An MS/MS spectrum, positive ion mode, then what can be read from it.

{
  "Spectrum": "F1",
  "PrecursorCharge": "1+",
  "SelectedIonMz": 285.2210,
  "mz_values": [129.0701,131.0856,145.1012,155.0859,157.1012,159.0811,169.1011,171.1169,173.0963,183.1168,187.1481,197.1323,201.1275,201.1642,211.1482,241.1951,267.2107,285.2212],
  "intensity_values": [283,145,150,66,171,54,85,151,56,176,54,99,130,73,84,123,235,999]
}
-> Composition C20H29O+; not identified further. Retention 394 s.
Annotated peaks: 129.0701: C10H9+ | 131.0856: C10H11+ | 145.1012: C11H13+ | 155.0859: C12H11+ | 157.1012: C12H13+ | 159.0811: C11H11O+ | 169.1011: C13H13+ | 171.1169: C13H15+ | 173.0963: C12H13O+ | 183.1168: C14H15+ | 187.1481: C14H19+ (C6H10O lost) | 197.1323: C15H17+ (C5H12O lost) | 201.1275: C14H17O+ (C6H12 lost) | 201.1642: C15H21+ (C5H8O lost) | 211.1482: C16H19+ (C4H10O lost) | 241.1951: C18H25+ (C2H4O lost) | 267.2107: C20H27+ (H2O lost) | 285.2212: precursor

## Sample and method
Organism or sample type: Mus musculus
Mass spectrometer: Q Exactive
Preparation in this study: Serum extracted with 80% methanol, injected in 50% methanol with 1 uM sulfadimethoxine; C18 reversed-phase UHPLC on Thermo Q Exactive, positive mode MS/MS.
Material: blood serum
Extract: 80% methanol
Treatment: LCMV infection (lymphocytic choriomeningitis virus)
Method: C18 RP UHPLC, Q Exactive, positive mode
Study: Lab Serum Samples 11122019
Keywords: Mouse, serum
